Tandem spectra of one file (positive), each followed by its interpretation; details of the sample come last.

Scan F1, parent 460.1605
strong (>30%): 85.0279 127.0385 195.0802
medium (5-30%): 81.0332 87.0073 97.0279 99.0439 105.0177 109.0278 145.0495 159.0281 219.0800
Level 4: C23H26NO9+. Retention 11.6 min.
Peak formulas, by exact mass: m/z 81.0332 C5H5O+ | m/z 85.0279 C4H5O2+ | m/z 87.0073 C3H3O3+ | m/z 97.0279 C5H5O2+ | m/z 99.0439 C5H7O2+ | m/z 105.0177 C3H5O4+ | m/z 109.0278 C6H5O2+ | m/z 127.0385 C6H7O3+ | m/z 145.0495 C6H9O4+ | m/z 159.0281 C6H7O5+ | m/z 195.0802 C14H11O+ | m/z 219.0800 C16H11O+

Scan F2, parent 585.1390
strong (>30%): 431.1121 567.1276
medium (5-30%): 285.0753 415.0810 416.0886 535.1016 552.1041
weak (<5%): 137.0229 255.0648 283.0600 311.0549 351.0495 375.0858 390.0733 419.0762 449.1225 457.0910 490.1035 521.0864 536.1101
C32H25O11+; most likely C32H24O11 as [M+H]+. No structure assigned. Estimated probability 0.71. Retention 11.8 min.
Peak formulas, by exact mass: m/z 285.0753 C16H13O5+ | m/z 415.0810 C24H15O7+ | m/z 416.0886 C24H16O7+• | m/z 431.1121 C25H19O7+ | m/z 449.1225 C25H21O8+ | m/z 535.1016 C31H19O9+ | m/z 567.1276 C32H23O10+

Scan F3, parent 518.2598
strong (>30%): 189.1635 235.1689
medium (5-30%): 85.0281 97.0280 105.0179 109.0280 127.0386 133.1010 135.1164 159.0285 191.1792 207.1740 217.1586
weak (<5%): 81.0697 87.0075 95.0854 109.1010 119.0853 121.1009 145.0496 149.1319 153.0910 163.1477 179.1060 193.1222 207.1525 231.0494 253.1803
C24H40NO11+; most likely C24H36O11 as [M+NH4]+. No structure assigned. Estimated probability 0.99. Retention 11.9 min.
Peak formulas, by exact mass: m/z 85.0281 C4H5O2+ | m/z 97.0280 C5H5O2+ | m/z 105.0179 C3H5O4+ | m/z 109.0280 C6H5O2+ | m/z 127.0386 C6H7O3+ | m/z 133.1010 C10H13+ | m/z 135.1164 C10H15+ | m/z 159.0285 C6H7O5+ | m/z 189.1635 C14H21+ | m/z 191.1792 C14H23+ | m/z 207.1740 C14H23O+ | m/z 217.1586 C15H21O+ | m/z 235.1689 C15H23O2+

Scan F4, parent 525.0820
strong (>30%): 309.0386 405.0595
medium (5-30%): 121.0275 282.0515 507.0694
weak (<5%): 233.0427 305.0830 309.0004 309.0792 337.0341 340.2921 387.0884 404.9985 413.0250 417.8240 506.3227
C29H17O10+; most likely C29H16O10 as [M+H]+. No structure assigned. Estimated probability 0.93. Retention 12.5 min.
Peak formulas, by exact mass: m/z 121.0275 C7H5O2+ | m/z 282.0515 C16H10O5+• | m/z 309.0386 C17H9O6+ | m/z 405.0595 C22H13O8+ | m/z 507.0694 C29H15O9+
Possible structures for C29H16O10 [M+H]+ (probability): Cc1cc(O)c2c(c1)C(=O)c1c(c(O)cc(O)c1-c1c(O)cc(O)c3c1C(=O)c1cccc(O)c1C3=O)C2=O (in silico), p=10% | Cc1cc(O)c2c(c1)C(=O)c1cc(O)c(-c3c(O)cc4c(c3O)C(=O)c3c(O)cccc3C4=O)c(O)c1C2=O (in silico), p=8% | something else, p=82%

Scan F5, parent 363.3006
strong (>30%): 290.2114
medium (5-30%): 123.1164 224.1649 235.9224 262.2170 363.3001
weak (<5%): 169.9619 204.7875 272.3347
C22H39N2O2+; most likely C22H38N2O2 as [M+H]+. No structure assigned. Estimated probability 0.96. Retention 12.9 min.
Peak formulas, by exact mass: m/z 123.1164 C9H15+ | m/z 290.2114 C18H28NO2+ | m/z 363.3001 precursor

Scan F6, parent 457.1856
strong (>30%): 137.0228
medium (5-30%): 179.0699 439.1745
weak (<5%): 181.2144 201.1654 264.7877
Ion formula C25H29O8+; adduct and structure open. Estimated probability 0.98. Retention 13.0 min.
Peak formulas, by exact mass: m/z 137.0228 C7H5O3+ | m/z 179.0699 C10H11O3+ | m/z 439.1745 C25H27O7+

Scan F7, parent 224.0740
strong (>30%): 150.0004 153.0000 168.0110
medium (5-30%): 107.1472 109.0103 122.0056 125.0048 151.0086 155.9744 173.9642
C11H14NO2S+; most likely C11H13NO2S as [M+H]+. No structure assigned. Estimated probability 0.72. Retention 13.0 min.
Peak formulas, by exact mass: m/z 109.0103 C6H5S+ | m/z 122.0056 C6H4NS+ | m/z 125.0048 C6H5OS+ | m/z 150.0004 C7H4NOS+ | m/z 153.0000 C7H5O2S+ | m/z 168.0110 C7H6NO2S+
Possible structures for C11H13NO2S [M+H]+ (probability): 2-butyl-1-oxo-1,2-benzothiazol-3-one, CCCCN1C(=O)c2ccccc2S1=O, p=22% | 2-tert-butyl-1-oxo-1,2-benzothiazol-3-one, CC(C)(C)N1C(=O)c2ccccc2S1=O, p=5% | something else, p=73%

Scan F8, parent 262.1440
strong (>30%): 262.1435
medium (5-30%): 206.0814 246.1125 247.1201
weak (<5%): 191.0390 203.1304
C15H20NO3+; most likely C15H19NO3 as [M+H]+. No structure assigned. Likely class: Benzoxazoles. Estimated probability 0.94. Retention 13.8 min.
Peak formulas, by exact mass: m/z 203.1304 C13H17NO+• | m/z 206.0814 C11H12NO3+ | m/z 246.1125 C14H16NO3+ | m/z 247.1201 C14H17NO3+• | m/z 262.1435 precursor

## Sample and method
Organism: Sorghum bicolor
MS platform: Orbitrap Fusion
Study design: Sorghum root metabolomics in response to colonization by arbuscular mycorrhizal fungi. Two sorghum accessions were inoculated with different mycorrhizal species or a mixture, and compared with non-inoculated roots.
Strain: accession PI29
Material: root
Method: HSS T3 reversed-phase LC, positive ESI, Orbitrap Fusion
Project: Sorghum Root Metabolomics
